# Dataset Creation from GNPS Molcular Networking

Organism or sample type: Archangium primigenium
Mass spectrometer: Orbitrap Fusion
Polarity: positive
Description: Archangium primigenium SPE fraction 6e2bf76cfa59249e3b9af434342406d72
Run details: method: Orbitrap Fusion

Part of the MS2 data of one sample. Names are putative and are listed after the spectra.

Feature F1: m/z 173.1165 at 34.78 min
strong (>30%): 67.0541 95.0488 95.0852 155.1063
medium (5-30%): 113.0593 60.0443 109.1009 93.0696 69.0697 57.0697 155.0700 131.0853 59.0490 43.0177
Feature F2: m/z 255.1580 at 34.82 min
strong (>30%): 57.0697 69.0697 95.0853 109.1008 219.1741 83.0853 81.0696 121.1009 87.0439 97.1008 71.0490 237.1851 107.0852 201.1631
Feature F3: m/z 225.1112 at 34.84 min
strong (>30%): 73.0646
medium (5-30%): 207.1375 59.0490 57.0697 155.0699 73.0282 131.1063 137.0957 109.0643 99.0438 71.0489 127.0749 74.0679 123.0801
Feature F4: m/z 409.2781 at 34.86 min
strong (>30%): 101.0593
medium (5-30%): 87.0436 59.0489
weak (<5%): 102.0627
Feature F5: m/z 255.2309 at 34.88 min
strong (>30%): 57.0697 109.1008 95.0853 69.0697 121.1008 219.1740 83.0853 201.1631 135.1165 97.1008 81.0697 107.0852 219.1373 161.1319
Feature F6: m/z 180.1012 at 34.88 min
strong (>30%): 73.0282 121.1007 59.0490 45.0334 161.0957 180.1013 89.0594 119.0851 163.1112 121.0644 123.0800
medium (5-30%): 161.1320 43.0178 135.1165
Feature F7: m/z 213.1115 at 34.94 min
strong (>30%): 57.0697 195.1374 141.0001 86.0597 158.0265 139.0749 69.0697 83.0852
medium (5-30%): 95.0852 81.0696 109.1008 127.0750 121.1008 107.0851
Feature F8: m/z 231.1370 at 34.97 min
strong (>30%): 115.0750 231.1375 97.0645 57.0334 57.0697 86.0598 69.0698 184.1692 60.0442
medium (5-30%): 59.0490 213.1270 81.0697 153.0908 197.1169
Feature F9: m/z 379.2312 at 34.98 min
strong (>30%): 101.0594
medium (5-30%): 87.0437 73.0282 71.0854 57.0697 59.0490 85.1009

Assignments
F1 (173.1165): The ion is C9H17O3+. (p = 1.00).
Fragment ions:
  43.0177 = C2H3O+ loss of C7H14O2
  57.0697 = C4H9+ loss of C5H8O3
  59.0490 = C3H7O+ loss of C6H10O2
  67.0541 = C5H7+ loss of C4H10O3
  69.0697 = C5H9+ loss of C4H8O3
  93.0696 = C7H9+ loss of C2H8O3
  95.0488 = C6H7O+ loss of C3H10O2
  95.0852 = C7H11+ loss of C2H6O3
  109.1009 = C8H13+ loss of CH2O2 + H2O
  113.0593 = C6H9O2+ loss of C3H8O
  155.1063 = C9H15O2+ loss of H2O
F2 (255.1580): The ion is C14H23O4+.
Fragment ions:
  57.0697 = C4H9+ loss of C10H14O4
  69.0697 = C5H9+ loss of C9H14O4
  71.0490 = C4H7O+ loss of C10H16O3
  81.0696 = C6H9+ loss of C8H14O4
  83.0853 = C6H11+ loss of C8H12O4
  87.0439 = C4H7O2+ loss of C10H16O2
  95.0853 = C7H11+ loss of C7H12O4
  97.1008 = C7H13+ loss of C7H10O4
  107.0852 = C8H11+ loss of C6H12O4
  109.1008 = C8H13+ loss of C6H10O4
  121.1009 = C9H13+ loss of C5H10O4
F3 (225.1112): The ion is C12H17O4+. (p = 1.00).
Fragment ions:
  57.0697 = C4H9+ loss of C8H8O4
  59.0490 = C3H7O+ loss of C9H10O3
  71.0489 = C4H7O+ loss of C8H10O3
  73.0282 = C3H5O2+ loss of C9H12O2
  73.0646 = C4H9O+ loss of C8H8O3
  99.0438 = C5H7O2+ loss of C7H10O2
  109.0643 = C7H9O+ loss of C5H8O3
  123.0801 = C8H11O+ loss of C4H6O3
  127.0749 = C7H11O2+ loss of C5H6O2
  137.0957 = C9H13O+ loss of C3H4O3
  155.0699 = C8H11O3+ loss of C4H6O
F4 (409.2781): The ion is C20H41O8+. (p = 0.92).
Structure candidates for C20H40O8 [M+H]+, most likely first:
  CC(=O)OCC(C)OCC(C)OCC(C)OCC(C)OCC(C)OCC(C)O (in silico) (0.11)
  CC(=O)OC(C)COC(C)COC(C)COC(C)COC(C)COC(C)CO (in silico) (0.08)
  something else (0.81)
Fragment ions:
  59.0489 = C3H7O+
  87.0436 = C4H7O2+
  101.0593 = C5H9O2+
F5 (255.2309): Ion C16H31O2+, likely [M+H]+ of C16H30O2; structure open.
Fragment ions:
  57.0697 = C4H9+ loss of C12H22O2
  69.0697 = C5H9+ loss of C11H22O2
  81.0697 = C6H9+ loss of C10H22O2
  83.0853 = C6H11+ loss of C10H20O2
  95.0853 = C7H11+ loss of C9H20O2
  97.1008 = C7H13+ loss of C9H18O2
  107.0852 = C8H11+ loss of C8H20O2
  109.1008 = C8H13+ loss of C8H18O2
  121.1008 = C9H13+ loss of C7H18O2
  135.1165 = C10H15+ loss of C6H16O2
F6 (180.1012): The ion is C10H14NO2+. (p = 0.99).
Fragment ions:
  43.0178 = C2H3O+ loss of C8H11NO
  45.0334 = C2H5O+ loss of C8H9NO
  59.0490 = C3H7O+ loss of C7H7NO
  73.0282 = C3H5O2+ loss of C7H9N
  119.0851 = C9H11+ loss of CH3NO2
  121.0644 = C8H9O+ loss of C2H5NO
  121.1007 = C9H13+ loss of CHNO2
  123.0800 = C8H11O+ loss of C2H3NO
  180.1013 = C10H14NO2+ (precursor)
F7 (213.1115): Ion C11H17O4+, likely [M+H]+ of C11H16O4; structure open.
Fragment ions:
  57.0697 = C4H9+ loss of C7H8O4
  69.0697 = C5H9+ loss of C6H8O4
  81.0696 = C6H9+ loss of C5H8O4
  83.0852 = C6H11+ loss of C5H6O4
  95.0852 = C7H11+ loss of C4H6O4
  107.0851 = C8H11+ loss of C3H6O4
  109.1008 = C8H13+ loss of C3H4O4
  121.1008 = C9H13+ loss of C2H4O4
  127.0750 = C7H11O2+ loss of C4H6O2
  139.0749 = C8H11O2+ loss of C3H6O2
F8 (231.1370): The ion is C15H19O2+. (p = 1.00).
Fragment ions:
  57.0334 = C3H5O+ loss of C12H14O
  57.0697 = C4H9+ loss of C11H10O2
  59.0490 = C3H7O+ loss of C12H12O
  69.0698 = C5H9+ loss of C10H10O2
  81.0697 = C6H9+ loss of C9H10O2
  97.0645 = C6H9O+ loss of C9H10O
  115.0750 = C6H11O2+ loss of C9H8
  153.0908 = C9H13O2+ loss of C6H6
  213.1270 = C15H17O+ loss of H2O
  231.1375 = C15H19O2+ (precursor)
F9 (379.2312): Level 4: C18H34O8 | [M+H]+.
Fragment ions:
  57.0697 = C4H9+
  59.0490 = C3H7O+
  71.0854 = C5H11+
  73.0282 = C3H5O2+
  85.1009 = C6H13+
  87.0437 = C4H7O2+
  101.0594 = C5H9O2+
